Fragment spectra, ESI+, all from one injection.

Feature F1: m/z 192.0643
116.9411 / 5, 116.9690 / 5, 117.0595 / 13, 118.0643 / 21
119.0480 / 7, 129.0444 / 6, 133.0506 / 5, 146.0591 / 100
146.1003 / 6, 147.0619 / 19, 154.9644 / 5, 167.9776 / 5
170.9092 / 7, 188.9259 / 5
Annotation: C10H10NO3+; most likely C10H9NO3 as [M+H]+. No structure assigned. Class: Indoles and derivatives. Confidence 0.90. It comes off at 92 s.
Fragment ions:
118.0643: C8H8N+ (loss of C2H2O3)
119.0480: C8H7O+ (loss of C2H3NO2)
146.0591: C9H8NO+ (loss of CH2O2)

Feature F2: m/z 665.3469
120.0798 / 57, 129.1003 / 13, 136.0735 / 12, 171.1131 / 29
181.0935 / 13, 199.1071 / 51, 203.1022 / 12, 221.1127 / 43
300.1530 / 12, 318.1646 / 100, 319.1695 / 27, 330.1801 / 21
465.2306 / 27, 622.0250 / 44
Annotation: C31H49N6O10+; most likely C31H48N6O10 as [M+H]+. No structure assigned. Class: Polypeptides. Confidence 0.93. It comes off at 239 s.
Fragment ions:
171.1131: C8H15N2O2+
199.1071: C9H15N2O3+
300.1530: C13H22N3O5+
318.1646: C13H24N3O6+
330.1801: C18H24N3O3+

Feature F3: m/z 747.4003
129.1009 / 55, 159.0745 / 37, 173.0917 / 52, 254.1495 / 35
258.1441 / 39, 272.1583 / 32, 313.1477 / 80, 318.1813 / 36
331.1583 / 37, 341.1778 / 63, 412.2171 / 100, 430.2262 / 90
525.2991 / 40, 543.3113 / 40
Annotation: C35H55N8O10+; most likely C35H54N8O10 as [M+H]+. No structure assigned. Confidence 0.94. It comes off at 287 s.
Fragment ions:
173.0917: C7H13N2O3+
254.1495: C12H20N3O3+
272.1583: C12H22N3O4+

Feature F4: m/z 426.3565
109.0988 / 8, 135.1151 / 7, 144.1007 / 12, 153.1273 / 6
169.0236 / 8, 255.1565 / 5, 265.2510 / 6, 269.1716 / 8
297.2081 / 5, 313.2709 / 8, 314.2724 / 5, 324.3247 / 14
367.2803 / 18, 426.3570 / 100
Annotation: Composition C25H48NO4+; not identified further. Class: Fatty Acyls. Confidence 0.92. It comes off at 561 s.
Fragment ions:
135.1151: C10H15+
144.1007: C7H14NO2+
153.1273: C10H17O+
255.1565: C14H23O4+
265.2510: C18H33O+
269.1716: C15H25O4+
313.2709: C19H37O3+
324.3247: C21H42NO+
367.2803: C22H39O4+ (loss of C3H9N)
426.3570: C25H48NO4+ precursor

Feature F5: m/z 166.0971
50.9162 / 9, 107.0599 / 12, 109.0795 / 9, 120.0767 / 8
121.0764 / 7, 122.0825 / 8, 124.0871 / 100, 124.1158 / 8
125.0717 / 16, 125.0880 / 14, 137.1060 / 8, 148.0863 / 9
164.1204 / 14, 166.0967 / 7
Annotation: C8H12N3O+; most likely C8H11N3O as [M+H]+. No structure assigned. Confidence 0.94. It comes off at 971 s.
Chance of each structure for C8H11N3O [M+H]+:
N-(2,4-diaminophenyl)acetamide, CC(=O)Nc1ccc(N)cc1N: 6%
CC(=O)Nc1cc(C)cc(N)n1 (in silico): 3%
CC(=O)Nc1ccc(C)c(N)n1 (in silico): 3%
CC(=O)Nc1c(N)cccc1N (in silico): 3%
something else: 85%
Fragment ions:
107.0599: C6H7N2+ (loss of C2H5NO)
121.0764: C7H9N2+ (loss of CH3NO)
124.0871: C6H10N3+ (loss of C2H2O)
125.0717: C6H9N2O+ (loss of C2H3N)
148.0863: C8H10N3+ (loss of H2O)
166.0967: C8H12N3O+ precursor

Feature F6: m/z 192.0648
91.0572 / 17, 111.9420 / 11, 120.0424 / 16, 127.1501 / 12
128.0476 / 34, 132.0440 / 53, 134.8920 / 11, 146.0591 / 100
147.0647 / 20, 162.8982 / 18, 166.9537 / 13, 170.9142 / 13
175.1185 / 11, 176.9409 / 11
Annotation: Composition C10H10NO3+; not identified further. Confidence 1.00. It comes off at 33 s.
Fragment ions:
128.0476: C9H6N+ (loss of CH2O2 + H2O)
132.0440: C8H6NO+ (loss of C2H4O2)
146.0591: C9H8NO+ (loss of CH2O2)

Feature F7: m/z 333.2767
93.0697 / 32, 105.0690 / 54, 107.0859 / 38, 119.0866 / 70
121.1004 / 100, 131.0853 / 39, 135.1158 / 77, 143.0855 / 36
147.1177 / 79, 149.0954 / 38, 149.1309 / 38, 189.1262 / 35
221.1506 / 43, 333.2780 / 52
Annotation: Composition C22H37O2+; not identified further. Class: Fatty Acyls. Confidence 1.00. It comes off at 692 s.
Fragment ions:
93.0697: C7H9+
105.0690: C8H9+
107.0859: C8H11+
121.1004: C9H13+
131.0853: C10H11+
135.1158: C10H15+
143.0855: C11H11+
149.0954: C10H13O+
149.1309: C11H17+
189.1262: C13H17O+
333.2780: C22H37O2+ precursor

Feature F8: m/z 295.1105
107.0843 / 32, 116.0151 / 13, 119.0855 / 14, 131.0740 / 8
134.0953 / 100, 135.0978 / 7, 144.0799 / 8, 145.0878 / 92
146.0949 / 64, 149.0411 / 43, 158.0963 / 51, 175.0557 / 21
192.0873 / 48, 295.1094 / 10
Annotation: C14H19N2O3S+; most likely C14H18N2O3S as [M+H]+. No structure assigned. Confidence 0.98. It comes off at 311 s.
Fragment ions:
107.0843: C8H11+
116.0151: C4H6NOS+
119.0855: C9H11+
134.0953: C9H12N+
144.0799: C10H10N+
146.0949: C10H12N+
149.0411: C9H9S+
158.0963: C11H12N+
175.0557: C11H11S+
295.1094: C14H19N2O3S+ precursor

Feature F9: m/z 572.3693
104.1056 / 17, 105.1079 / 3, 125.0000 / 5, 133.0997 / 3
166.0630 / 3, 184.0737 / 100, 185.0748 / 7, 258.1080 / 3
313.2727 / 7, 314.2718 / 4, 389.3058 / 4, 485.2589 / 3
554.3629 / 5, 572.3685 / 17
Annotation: Lipid LPC 22:4 (C30H54NO7P, [M+H]+); chains and positions are not fixed. Confidence 0.95. It comes off at 545 s.
Fragment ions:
104.1056: C5H14NO+
125.0000: C2H6O4P+
313.2727: C19H37O3+
554.3629: C30H53NO6P+ (loss of H2O)
572.3685: C30H55NO7P+ precursor

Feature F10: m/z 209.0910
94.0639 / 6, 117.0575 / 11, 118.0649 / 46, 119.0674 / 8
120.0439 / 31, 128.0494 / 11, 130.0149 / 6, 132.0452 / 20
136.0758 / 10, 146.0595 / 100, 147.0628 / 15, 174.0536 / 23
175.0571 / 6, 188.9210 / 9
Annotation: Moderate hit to Kynurenine, Nc1ccccc1C(=O)CC(N)C(=O)O; C10H12N2O3 as [M+H]+. The formula is firmer than the structure. Belongs to Organic oxygen compounds > Organooxygen compounds. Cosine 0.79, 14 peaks. It comes off at 36 s.
Fragment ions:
94.0639: C6H8N+
118.0649: C8H8N+ (loss of C2H5NO3)
120.0439: C7H6NO+ (loss of C3H7NO2)
128.0494: C9H6N+ (loss of CH7NO3)
132.0452: C8H6NO+ (loss of C2H7NO2)
136.0758: C8H10NO+ (loss of C2H3NO2)
146.0595: C9H8NO+ (loss of CH5NO2)
174.0536: C10H8NO2+ (loss of H2O + NH3)

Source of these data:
Species: Homo sapiens
MS platform: maXis
Preparation in this study: 2013 protocol into aqueous and organic fractions; UPLC-QTOF MS on a maXis instrument.
Run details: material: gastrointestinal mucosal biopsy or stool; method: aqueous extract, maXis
Study: Human dataset
